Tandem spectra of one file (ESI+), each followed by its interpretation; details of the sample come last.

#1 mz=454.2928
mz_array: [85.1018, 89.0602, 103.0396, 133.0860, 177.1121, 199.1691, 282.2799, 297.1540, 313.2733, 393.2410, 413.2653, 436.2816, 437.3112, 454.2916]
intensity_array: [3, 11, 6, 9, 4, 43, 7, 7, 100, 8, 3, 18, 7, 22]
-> [M+H]+ of LPE 16:0, C21H44NO7P (rule-based lipid annotation). It comes off at 6.6 min.
Peak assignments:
m/z 89.0602 C4H9O2+
m/z 103.0396 C4H7O3+
m/z 199.1691 C12H23O2+
m/z 282.2799 C18H36NO+
m/z 313.2733 C19H37O3+
m/z 393.2410 C19H38O6P+ (C2H7NO lost)
m/z 436.2816 C21H43NO6P+ (H2O lost)
m/z 454.2916 C21H45NO7P+ precursor

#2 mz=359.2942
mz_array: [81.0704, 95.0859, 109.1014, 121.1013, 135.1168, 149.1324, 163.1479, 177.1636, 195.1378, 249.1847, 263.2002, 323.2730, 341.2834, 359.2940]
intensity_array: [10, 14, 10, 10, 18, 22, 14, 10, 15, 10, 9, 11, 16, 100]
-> Lithocholic acid, C24H40O3, [M+H-H2O]+, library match (level 2). SMILES CC(CCC(=O)O)C1CCC2C3CCC4CC(O)CCC4(C)C3CCC12C. It comes off at 7.0 min.
Peak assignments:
m/z 81.0704 C6H9+
m/z 95.0859 C7H11+
m/z 109.1014 C8H13+
m/z 121.1013 C9H13+
m/z 135.1168 C10H15+
m/z 149.1324 C11H17+
m/z 163.1479 C12H19+
m/z 177.1636 C13H21+
m/z 195.1378 C12H19O2+
m/z 249.1847 C16H25O2+
m/z 263.2002 C17H27O2+ (C7H12 lost)
m/z 323.2730 C24H35+ (2 H2O lost)
m/z 341.2834 C24H37O+ (H2O lost)
m/z 359.2940 C24H39O2+ precursor

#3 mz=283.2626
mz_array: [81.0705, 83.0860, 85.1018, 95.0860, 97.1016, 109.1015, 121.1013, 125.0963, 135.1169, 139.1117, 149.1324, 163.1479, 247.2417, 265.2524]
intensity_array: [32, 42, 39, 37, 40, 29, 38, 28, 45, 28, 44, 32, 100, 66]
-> Level 3: C18H34O2 | [M+H]+ | FA 18:1 or isomer. It comes off at 7.1 min.
Peak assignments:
m/z 95.0860 C7H11+
m/z 97.1016 C7H13+
m/z 109.1015 C8H13+
m/z 121.1013 C9H13+
m/z 125.0963 C8H13O+
m/z 135.1169 C10H15+
m/z 139.1117 C9H15O+
m/z 149.1324 C11H17+
m/z 247.2417 C18H31+ (2 H2O lost)
m/z 265.2524 C18H33O+ (H2O lost)

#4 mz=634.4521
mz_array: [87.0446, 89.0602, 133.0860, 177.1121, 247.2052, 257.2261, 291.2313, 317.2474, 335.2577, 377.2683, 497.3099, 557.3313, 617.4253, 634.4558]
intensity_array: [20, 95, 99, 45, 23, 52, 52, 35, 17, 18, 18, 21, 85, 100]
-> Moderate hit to Nonoxynol-9, CCCCCCCCCc1ccc(OCCOCCOCCOCCOCCOCCOCCOCCOCCO)cc1; C33H60O10 as [M+NH4]+. The formula is firmer than the structure. It comes off at 7.2 min.
Peak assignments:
m/z 87.0446 C4H7O2+
m/z 89.0602 C4H9O2+
m/z 177.1121 C8H17O4+
m/z 247.2052 C17H27O+
m/z 291.2313 C19H31O2+
m/z 335.2577 C21H35O3+
m/z 617.4253 C33H61O10+ (NH3 lost)
m/z 634.4558 C33H64NO10+ precursor

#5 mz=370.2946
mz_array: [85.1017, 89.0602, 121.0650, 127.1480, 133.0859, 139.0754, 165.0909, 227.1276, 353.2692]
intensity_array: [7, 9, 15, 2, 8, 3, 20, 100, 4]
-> Tentative: MG 18:3 (C21H36O4, [M+NH4]+). The chain is known only by its carbons and double bonds. It comes off at 7.2 min.
Peak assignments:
m/z 85.1017 C6H13+
m/z 121.0650 C8H9O+
m/z 139.0754 C8H11O2+
m/z 165.0909 C10H13O2+
m/z 227.1276 C12H19O4+

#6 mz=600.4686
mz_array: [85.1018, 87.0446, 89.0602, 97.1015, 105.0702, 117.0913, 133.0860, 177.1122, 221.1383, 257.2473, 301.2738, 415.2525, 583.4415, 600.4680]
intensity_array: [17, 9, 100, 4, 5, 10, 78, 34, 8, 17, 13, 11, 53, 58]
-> Putatively Polidocanol (C30H62O10, [M+NH4]+): C(CCC)CCCCCCCCOCCOCCOCCOCCOCCOCCOCCOCCOCCO Chain, branch and double-bond positions are not determined. It comes off at 7.3 min.
Peak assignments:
m/z 85.1018 C6H13+
m/z 87.0446 C4H7O2+
m/z 89.0602 C4H9O2+
m/z 97.1015 C7H13+
m/z 117.0913 C6H13O2+
m/z 177.1122 C8H17O4+
m/z 221.1383 C10H21O5+
m/z 257.2473 C16H33O2+
m/z 301.2738 C18H37O3+
m/z 415.2525 C18H39O10+
m/z 583.4415 C30H63O10+ (NH3 lost)
m/z 600.4680 C30H66NO10+ precursor

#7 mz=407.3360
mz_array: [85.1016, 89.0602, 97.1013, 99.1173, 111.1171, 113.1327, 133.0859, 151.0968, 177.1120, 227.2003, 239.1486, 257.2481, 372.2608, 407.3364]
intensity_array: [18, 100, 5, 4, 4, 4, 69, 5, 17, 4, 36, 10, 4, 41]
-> [M+H]+ of Laureth-5 (C22H46O6); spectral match. C(O)COCCOCCOCCOCCOCCCCCCCCCCCC Branching and double-bond position are not determined by this spectrum. It comes off at 7.4 min.
Peak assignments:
m/z 85.1016 C6H13+
m/z 97.1013 C7H13+
m/z 99.1173 C7H15+
m/z 111.1171 C8H15+
m/z 113.1327 C8H17+
m/z 151.0968 C6H15O4+
m/z 239.1486 C10H23O6+
m/z 407.3364 C22H47O6+ precursor

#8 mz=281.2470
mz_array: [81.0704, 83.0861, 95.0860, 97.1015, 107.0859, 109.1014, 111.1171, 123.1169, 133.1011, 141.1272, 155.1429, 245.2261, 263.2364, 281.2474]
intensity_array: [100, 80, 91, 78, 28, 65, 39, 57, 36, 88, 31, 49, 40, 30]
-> C18H32O2, [M+H]+: FA 18:2 or an isomer (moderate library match). It comes off at 7.4 min.
Peak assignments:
m/z 81.0704 C6H9+
m/z 83.0861 C6H11+
m/z 95.0860 C7H11+
m/z 97.1015 C7H13+
m/z 107.0859 C8H11+
m/z 109.1014 C8H13+
m/z 111.1171 C8H15+
m/z 123.1169 C9H15+
m/z 245.2261 C18H29+ (2 H2O lost)
m/z 263.2364 C18H31O+ (H2O lost)
m/z 281.2474 C18H33O2+ precursor

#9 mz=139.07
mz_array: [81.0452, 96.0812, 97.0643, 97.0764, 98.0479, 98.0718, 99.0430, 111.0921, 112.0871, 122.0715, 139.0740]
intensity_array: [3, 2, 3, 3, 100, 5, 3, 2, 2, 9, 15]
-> No annotation. It comes off at 9.0 min.

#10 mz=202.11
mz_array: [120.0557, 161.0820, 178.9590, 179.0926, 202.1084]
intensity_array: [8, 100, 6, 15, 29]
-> Unassigned. It comes off at 10.4 min.

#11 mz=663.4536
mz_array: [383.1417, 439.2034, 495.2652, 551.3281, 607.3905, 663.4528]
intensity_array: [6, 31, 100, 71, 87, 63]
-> Level 2: Tris(2,4-di-tert-butylphenyl)phosphate | C42H63O4P | [M+H]+ | CC(C)(C)c1ccc(OP(=O)(Oc2ccc(C(C)(C)C)cc2C(C)(C)C)Oc2ccc(C(C)(C)C)cc2C(C)(C)C)c(C(C)(C)C)c1. It comes off at 10.9 min.
Peak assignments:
m/z 383.1417 C22H24O4P+
m/z 439.2034 C26H32O4P+
m/z 495.2652 C30H40O4P+
m/z 551.3281 C34H48O4P+
m/z 607.3905 C38H56O4P+ (C4H8 lost)
m/z 663.4528 C42H64O4P+ precursor

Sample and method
Source: Homo sapiens
MS platform: Q Exactive
Material: feces
Method: Q Exactive
Dataset: AMG SeedGrant
Accession: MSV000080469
